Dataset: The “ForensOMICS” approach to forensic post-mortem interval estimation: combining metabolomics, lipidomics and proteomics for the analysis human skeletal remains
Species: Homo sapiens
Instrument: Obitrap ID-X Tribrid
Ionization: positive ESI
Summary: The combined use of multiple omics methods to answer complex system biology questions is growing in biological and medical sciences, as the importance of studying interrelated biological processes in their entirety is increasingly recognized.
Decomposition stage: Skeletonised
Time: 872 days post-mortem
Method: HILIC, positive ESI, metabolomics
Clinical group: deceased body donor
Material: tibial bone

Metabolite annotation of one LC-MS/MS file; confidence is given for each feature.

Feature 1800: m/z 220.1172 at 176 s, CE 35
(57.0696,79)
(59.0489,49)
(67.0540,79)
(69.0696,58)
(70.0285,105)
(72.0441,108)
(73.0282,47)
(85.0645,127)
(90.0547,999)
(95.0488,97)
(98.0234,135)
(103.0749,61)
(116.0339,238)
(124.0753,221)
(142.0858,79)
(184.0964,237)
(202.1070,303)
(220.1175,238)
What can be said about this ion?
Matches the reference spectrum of pantothenic acid. Formula C9H17NO5, ion [M+H]+, structure CC(C)(CO)C(O)C(=O)NCCC(=O)O. Belongs to Organooxygen compounds.
Peak formulas, by exact mass: 57.0696 C4H9+; 59.0489 C3H7O+; 67.0540 C5H7+; 69.0696 C5H9+; 70.0285 C3H4NO+; 72.0441 C3H6NO+; 73.0282 C3H5O2+; 85.0645 C5H9O+; 90.0547 C3H8NO2+; 95.0488 C6H7O+; 98.0234 C4H4NO2+; 103.0749 C5H11O2+; 116.0339 C4H6NO3+; 124.0753 C7H10NO+ (loss of C2H8O4); 142.0858 C7H12NO2+ (loss of C2H6O3); 184.0964 C9H14NO3+ (loss of 2 H2O); 202.1070 C9H16NO4+ (loss of H2O); 220.1175 precursor

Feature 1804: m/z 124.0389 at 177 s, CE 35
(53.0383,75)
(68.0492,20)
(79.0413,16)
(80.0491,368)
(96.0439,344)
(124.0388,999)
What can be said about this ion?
C6H5NO2, seen as [M+H]+. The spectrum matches nicotinic acid, O=C(O)c1cccnc1 (MSI level 2). Could also be Isonicotinic acid (O=C(O)c1ccncc1). Belongs to Pyridines and derivatives.
Peak formulas, by exact mass: 53.0383 C4H5+ (loss of C2HNO2); 68.0492 C4H6N+ (loss of C2O2); 80.0491 C5H6N+ (loss of CO2); 96.0439 C5H6NO+ (loss of CO); 124.0388 precursor

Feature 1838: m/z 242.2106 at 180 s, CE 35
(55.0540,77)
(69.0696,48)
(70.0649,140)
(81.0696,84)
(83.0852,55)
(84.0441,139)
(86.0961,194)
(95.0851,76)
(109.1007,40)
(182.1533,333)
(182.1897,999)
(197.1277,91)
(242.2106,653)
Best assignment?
The ion is C14H28NO2+.
Peak formulas, by exact mass: 55.0540 C4H7+; 69.0696 C5H9+; 70.0649 C4H8N+; 81.0696 C6H9+; 83.0852 C6H11+; 84.0441 C4H6NO+; 86.0961 C5H12N+; 95.0851 C7H11+; 109.1007 C8H13+; 182.1533 C11H20NO+ (loss of C3H8O); 182.1897 C12H24N+ (loss of C2H4O2); 242.2106 precursor

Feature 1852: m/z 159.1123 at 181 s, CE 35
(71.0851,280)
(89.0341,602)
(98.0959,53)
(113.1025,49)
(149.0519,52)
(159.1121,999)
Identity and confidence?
The ion is C7H15N2O2+.
Peak formulas, by exact mass: 71.0851 C5H11+ (loss of C2H4N2O2); 89.0341 C2H5N2O2+ (loss of C5H10); 98.0959 C6H12N+ (loss of CH3NO2); 159.1121 precursor
Possible structures for C7H14N2O2 [M+H]+ (probability): N'-(2-methylbutan-2-yl)oxamide, CCC(C)(C)NC(=O)C(N)=O (13%); N'-(2,2-dimethylpropyl)oxamide, CC(C)(C)CNC(=O)C(N)=O (7%); N-(2-methylbutan-2-ylcarbamoyl)formamide, CCC(C)(C)NC(=O)NC=O (4%); not listed (76%)

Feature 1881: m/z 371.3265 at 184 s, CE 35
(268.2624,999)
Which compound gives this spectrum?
The ion is C21H43N2O3+.
Peak formulas, by exact mass: 268.2624 C17H34NO+

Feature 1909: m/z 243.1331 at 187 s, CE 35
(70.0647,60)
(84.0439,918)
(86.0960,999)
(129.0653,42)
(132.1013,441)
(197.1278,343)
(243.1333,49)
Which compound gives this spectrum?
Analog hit: Pyroglutamylvaline | CC(C)C(NC(=O)C1CCC(=O)N1)C(=O)O | [M+H]+ | delta +14.0157 | +CH2. (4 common, 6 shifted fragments) Ion C11H19N2O4+, neutral C11H18N2O4. Probably one more CH2 (methylated form or homolog); the site is not known. Treat the relationship as a lead only.
Peak formulas, by exact mass: 70.0647 C4H8N+; 84.0439 C4H6NO+; 86.0960 C5H12N+; 129.0653 C5H9N2O2+; 132.1013 C6H14NO2+; 197.1278 C10H17N2O2+ (loss of CH2O2); 243.1333 precursor

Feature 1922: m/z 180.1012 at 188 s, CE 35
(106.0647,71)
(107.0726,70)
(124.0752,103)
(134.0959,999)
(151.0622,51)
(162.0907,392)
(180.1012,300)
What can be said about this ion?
Likely formula C10H13NO2 ([M+H]+, ion C10H14NO2+).
Peak formulas, by exact mass: 106.0647 C7H8N+ (loss of C3H6O2); 124.0752 C7H10NO+ (loss of C3H4O); 134.0959 C9H12N+ (loss of CH2O2); 162.0907 C10H12NO+ (loss of H2O); 180.1012 precursor
Possible structures for C10H13NO2 [M+H]+ (probability): N-Methylphenylalanine, CNC(Cc1ccccc1)C(=O)O (6%); fusaric acid, CCCCc1ccc(C(=O)O)nc1 (4%); not listed (90%)

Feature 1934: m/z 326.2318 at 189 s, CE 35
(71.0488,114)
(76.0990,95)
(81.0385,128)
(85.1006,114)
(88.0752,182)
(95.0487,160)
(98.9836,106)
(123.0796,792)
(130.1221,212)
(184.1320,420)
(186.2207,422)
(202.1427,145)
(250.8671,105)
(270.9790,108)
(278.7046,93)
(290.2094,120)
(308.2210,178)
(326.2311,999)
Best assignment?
Ion formula probably C18H32NO4+.
Peak formulas, by exact mass: 71.0488 C4H7O+; 85.1006 C6H13+; 88.0752 C4H10NO+; 95.0487 C6H7O+; 123.0796 C8H11O+; 130.1221 C7H16NO+; 184.1320 C10H18NO2+; 186.2207 C12H28N+; 202.1427 C10H20NO3+; 290.2094 C18H28NO2+ (loss of 2 H2O); 308.2210 C18H30NO3+ (loss of H2O); 326.2311 precursor
Possible structures for C18H31NO4 [M+H]+ (probability): O=C1CCCC=C1CCCCCCCC1NC(CO)C(O)C1O (16%); CC1CC2OC(=O)C(CN(C)CCO)C2CC2(C)C(O)CCC12 (6%); Bisoprolol, CC(C)NCC(O)COc1ccc(COCCOC(C)C)cc1 (4%); not listed (74%)

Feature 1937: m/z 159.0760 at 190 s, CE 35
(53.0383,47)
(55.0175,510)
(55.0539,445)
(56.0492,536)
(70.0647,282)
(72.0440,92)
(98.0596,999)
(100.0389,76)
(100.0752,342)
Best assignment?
The ion is C6H11N2O3+.
Peak formulas, by exact mass: 53.0383 C4H5+; 55.0175 C3H3O+; 55.0539 C4H7+; 56.0492 C3H6N+; 70.0647 C4H8N+ (loss of C2H3NO3); 72.0440 C3H6NO+ (loss of C3H5NO2); 98.0596 C5H8NO+ (loss of CH3NO2); 100.0389 C4H6NO2+ (loss of C2H5NO); 100.0752 C5H10NO+ (loss of CHNO2)
Possible structures for C6H10N2O3 [M+H]+ (probability): (5-oxopyrrolidin-2-yl)methylcarbamic acid, O=C(O)NCC1CCC(=O)N1 (8%); 3-(2-oxo-1,3-oxazolidin-5-yl)propanamide, NC(=O)CCC1CNC(=O)O1 (5%); (6-oxopiperidin-3-yl)carbamic acid, O=C(O)NC1CCC(=O)NC1 (3%); not listed (84%)

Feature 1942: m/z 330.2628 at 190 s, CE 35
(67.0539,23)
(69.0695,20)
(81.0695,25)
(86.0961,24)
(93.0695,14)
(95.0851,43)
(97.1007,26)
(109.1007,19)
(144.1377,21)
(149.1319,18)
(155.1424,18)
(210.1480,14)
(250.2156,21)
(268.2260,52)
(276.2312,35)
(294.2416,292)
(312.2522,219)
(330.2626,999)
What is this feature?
Likely formula C18H35NO4 ([M+H]+, ion C18H36NO4+).
Peak formulas, by exact mass: 67.0539 C5H7+; 69.0695 C5H9+; 81.0695 C6H9+; 86.0961 C5H12N+; 93.0695 C7H9+; 95.0851 C7H11+; 97.1007 C7H13+; 109.1007 C8H13+; 144.1377 C8H18NO+; 149.1319 C11H17+; 155.1424 C10H19O+; 250.2156 C16H28NO+ (loss of C2H8O3); 268.2260 C16H30NO2+ (loss of C2H6O2); 276.2312 C18H30NO+ (loss of 3 H2O); 294.2416 C18H32NO2+ (loss of 2 H2O); 312.2522 C18H34NO3+ (loss of H2O); 330.2626 precursor

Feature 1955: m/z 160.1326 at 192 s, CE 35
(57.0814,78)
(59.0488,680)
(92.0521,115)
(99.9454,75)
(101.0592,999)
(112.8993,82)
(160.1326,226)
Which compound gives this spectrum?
The ion is C8H18NO2+.
Peak formulas, by exact mass: 59.0488 C3H7O+; 101.0592 C5H9O2+ (loss of C3H9N); 160.1326 precursor

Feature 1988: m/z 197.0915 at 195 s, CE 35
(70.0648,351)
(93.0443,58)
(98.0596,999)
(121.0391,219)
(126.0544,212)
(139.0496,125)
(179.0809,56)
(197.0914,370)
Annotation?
The ion is C9H13N2O3+.
Peak formulas, by exact mass: 70.0648 C4H8N+; 93.0443 C5H5N2+; 98.0596 C5H8NO+ (loss of C4H5NO2); 121.0391 C6H5N2O+ (loss of C3H8O2); 126.0544 C6H8NO2+ (loss of C3H5NO); 139.0496 C6H7N2O2+ (loss of C3H6O); 179.0809 C9H11N2O2+ (loss of H2O); 197.0914 precursor
Possible structures for C9H14N2O4 [M+H-H2O]+ (probability): 2-[[2-(2-oxopyrrolidin-1-yl)acetyl]amino]propanoic acid, CC(NC(=O)CN1CCCC1=O)C(=O)O (23%); not listed (77%)

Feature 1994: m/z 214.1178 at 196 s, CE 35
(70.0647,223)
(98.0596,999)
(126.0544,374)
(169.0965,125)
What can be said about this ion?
Likely formula C9H15N3O3 ([M+H]+, ion C9H16N3O3+). Likely class: Carboxylic acids and derivatives.
Peak formulas, by exact mass: 70.0647 C4H8N+; 98.0596 C5H8NO+; 126.0544 C6H8NO2+ (loss of C3H8N2O); 169.0965 C8H13N2O2+ (loss of CH3NO)
Possible structures for C9H15N3O3 [M+H]+ (probability): CC(NC(=O)C1CCCN1C=O)C(N)=O (in silico) (13%); 2-[[2-(2-oxopyrrolidin-1-yl)acetyl]amino]propanamide, CC(NC(=O)CN1CCCC1=O)C(N)=O (8%); not listed (79%)

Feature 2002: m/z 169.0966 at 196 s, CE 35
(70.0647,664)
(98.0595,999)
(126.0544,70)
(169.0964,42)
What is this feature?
The ion is C8H13N2O2+.
Peak formulas, by exact mass: 70.0647 C4H8N+ (loss of C4H5NO2); 98.0595 C5H8NO+ (loss of C3H5NO); 126.0544 C6H8NO2+ (loss of C2H5N); 169.0964 precursor

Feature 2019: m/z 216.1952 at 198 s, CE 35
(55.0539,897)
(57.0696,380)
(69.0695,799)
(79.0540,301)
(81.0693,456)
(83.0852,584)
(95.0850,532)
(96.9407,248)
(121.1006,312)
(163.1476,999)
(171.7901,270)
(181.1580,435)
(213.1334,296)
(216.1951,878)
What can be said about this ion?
The ion is C12H26NO2+.
Peak formulas, by exact mass: 55.0539 C4H7+; 57.0696 C4H9+; 69.0695 C5H9+; 79.0540 C6H7+; 81.0693 C6H9+; 83.0852 C6H11+; 95.0850 C7H11+; 121.1006 C9H13+ (loss of C3H13NO2); 163.1476 C12H19+ (loss of 2 H2O + NH3); 181.1580 C12H21O+ (loss of H2O + NH3); 216.1951 precursor

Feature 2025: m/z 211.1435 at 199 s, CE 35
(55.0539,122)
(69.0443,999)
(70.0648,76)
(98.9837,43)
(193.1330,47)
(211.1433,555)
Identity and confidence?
The ion is C11H19N2O2+.
Peak formulas, by exact mass: 55.0539 C4H7+; 69.0443 C3H5N2+; 70.0648 C4H8N+; 193.1330 C11H17N2O+ (loss of H2O); 211.1433 precursor

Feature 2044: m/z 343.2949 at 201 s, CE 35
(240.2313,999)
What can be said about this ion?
Level 2: Lauramidopropyl betaine | C19H39N2O3 | [M]+ | CCCCCCCCCCCC(=O)NCCC[N+](C)(C)CC(=O)O The spectrum does not place double bonds or branches. Belongs to Carboxylic acids and derivatives.
Peak formulas, by exact mass: 240.2313 C15H30NO+

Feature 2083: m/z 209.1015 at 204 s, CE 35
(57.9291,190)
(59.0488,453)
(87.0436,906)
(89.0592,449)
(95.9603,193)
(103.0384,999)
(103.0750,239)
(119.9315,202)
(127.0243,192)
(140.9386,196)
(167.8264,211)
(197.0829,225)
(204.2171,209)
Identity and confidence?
The ion is C8H17O6+.
Peak formulas, by exact mass: 59.0488 C3H7O+; 87.0436 C4H7O2+; 89.0592 C4H9O2+; 103.0384 C4H7O3+; 103.0750 C5H11O2+
